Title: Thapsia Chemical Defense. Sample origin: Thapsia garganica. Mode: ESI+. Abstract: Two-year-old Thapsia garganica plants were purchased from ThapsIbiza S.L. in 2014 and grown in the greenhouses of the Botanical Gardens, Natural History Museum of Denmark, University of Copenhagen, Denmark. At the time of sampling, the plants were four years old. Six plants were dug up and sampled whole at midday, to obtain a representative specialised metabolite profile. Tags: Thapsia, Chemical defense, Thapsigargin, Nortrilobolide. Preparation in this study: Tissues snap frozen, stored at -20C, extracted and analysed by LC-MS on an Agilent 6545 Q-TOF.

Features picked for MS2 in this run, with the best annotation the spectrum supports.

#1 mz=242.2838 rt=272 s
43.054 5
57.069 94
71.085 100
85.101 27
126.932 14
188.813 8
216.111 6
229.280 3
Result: Composition C16H36N+; not identified further. Class: Organonitrogen compounds.
Assigned peaks: 43.054 = C3H7+; 57.069 = C4H9+; 71.085 = C5H11+; 85.101 = C6H13+

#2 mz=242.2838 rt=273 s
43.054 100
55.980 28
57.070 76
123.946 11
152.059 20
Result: Composition C16H36N+; not identified further. Class: Organonitrogen compounds.
Assigned peaks: 43.054 = C3H7+; 57.070 = C4H9+

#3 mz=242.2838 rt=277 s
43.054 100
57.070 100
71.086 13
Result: Composition C16H36N+; not identified further. Class: Organonitrogen compounds.
Assigned peaks: 43.054 = C3H7+; 57.070 = C4H9+; 71.086 = C5H11+

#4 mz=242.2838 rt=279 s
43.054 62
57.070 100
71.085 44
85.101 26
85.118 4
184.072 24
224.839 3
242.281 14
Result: Composition C16H36N+; not identified further. Class: Organonitrogen compounds.
Assigned peaks: 43.054 = C3H7+; 57.070 = C4H9+; 71.085 = C5H11+; 85.101 = C6H13+

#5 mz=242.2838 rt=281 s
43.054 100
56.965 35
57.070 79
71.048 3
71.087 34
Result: Composition C16H36N+; not identified further. Class: Organonitrogen compounds.
Assigned peaks: 43.054 = C3H7+; 57.070 = C4H9+

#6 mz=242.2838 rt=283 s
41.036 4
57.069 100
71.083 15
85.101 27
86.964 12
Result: Composition C16H36N+; not identified further. Class: Organonitrogen compounds.
Assigned peaks: 57.069 = C4H9+; 85.101 = C6H13+

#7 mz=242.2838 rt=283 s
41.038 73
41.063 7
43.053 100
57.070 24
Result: Composition C16H36N+; not identified further. Class: Organonitrogen compounds.
Assigned peaks: 41.038 = C3H5+; 43.053 = C3H7+; 57.070 = C4H9+

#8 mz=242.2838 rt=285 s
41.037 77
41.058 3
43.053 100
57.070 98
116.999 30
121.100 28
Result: Composition C16H36N+; not identified further. Class: Organonitrogen compounds.
Assigned peaks: 41.037 = C3H5+; 43.053 = C3H7+; 57.070 = C4H9+

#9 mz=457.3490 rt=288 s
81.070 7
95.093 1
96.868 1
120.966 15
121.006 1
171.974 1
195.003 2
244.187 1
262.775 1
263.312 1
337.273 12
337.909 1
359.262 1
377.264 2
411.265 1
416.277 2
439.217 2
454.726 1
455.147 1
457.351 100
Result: Unassigned.

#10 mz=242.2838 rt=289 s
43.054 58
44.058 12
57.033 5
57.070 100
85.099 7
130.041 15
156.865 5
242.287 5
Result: Composition C16H36N+; not identified further. Class: Organonitrogen compounds.
Assigned peaks: 43.054 = C3H7+; 57.070 = C4H9+

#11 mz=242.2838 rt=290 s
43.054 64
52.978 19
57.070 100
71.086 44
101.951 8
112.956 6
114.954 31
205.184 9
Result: Composition C16H36N+; not identified further. Class: Organonitrogen compounds.
Assigned peaks: 43.054 = C3H7+; 57.070 = C4H9+; 71.086 = C5H11+

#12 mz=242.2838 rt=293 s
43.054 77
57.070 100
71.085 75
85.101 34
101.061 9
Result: Composition C16H36N+; not identified further. Class: Organonitrogen compounds.
Assigned peaks: 43.054 = C3H7+; 57.070 = C4H9+; 71.085 = C5H11+; 85.101 = C6H13+

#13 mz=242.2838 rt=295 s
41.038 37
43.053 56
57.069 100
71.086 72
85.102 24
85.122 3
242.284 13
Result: Composition C16H36N+; not identified further. Class: Organonitrogen compounds.
Assigned peaks: 41.038 = C3H5+; 43.053 = C3H7+; 57.069 = C4H9+; 71.086 = C5H11+; 242.284 = precursor

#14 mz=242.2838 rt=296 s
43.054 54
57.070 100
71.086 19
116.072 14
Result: Composition C16H36N+; not identified further. Class: Organonitrogen compounds.
Assigned peaks: 43.054 = C3H7+; 57.070 = C4H9+; 71.086 = C5H11+

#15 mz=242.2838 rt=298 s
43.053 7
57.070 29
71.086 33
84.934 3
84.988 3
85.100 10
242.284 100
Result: Composition C16H36N+; not identified further. Class: Organonitrogen compounds.
Assigned peaks: 57.070 = C4H9+; 71.086 = C5H11+; 85.100 = C6H13+; 242.284 = precursor

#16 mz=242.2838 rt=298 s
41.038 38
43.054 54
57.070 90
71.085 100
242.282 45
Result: Composition C16H36N+; not identified further. Class: Organonitrogen compounds.
Assigned peaks: 41.038 = C3H5+; 43.054 = C3H7+; 57.070 = C4H9+; 71.085 = C5H11+; 242.282 = precursor

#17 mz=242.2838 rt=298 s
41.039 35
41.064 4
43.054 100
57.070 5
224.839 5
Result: Composition C16H36N+; not identified further. Class: Organonitrogen compounds.
Assigned peaks: 41.039 = C3H5+; 43.054 = C3H7+; 57.070 = C4H9+

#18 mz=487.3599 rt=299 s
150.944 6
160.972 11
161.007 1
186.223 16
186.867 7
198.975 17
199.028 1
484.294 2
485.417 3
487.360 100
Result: No annotation.
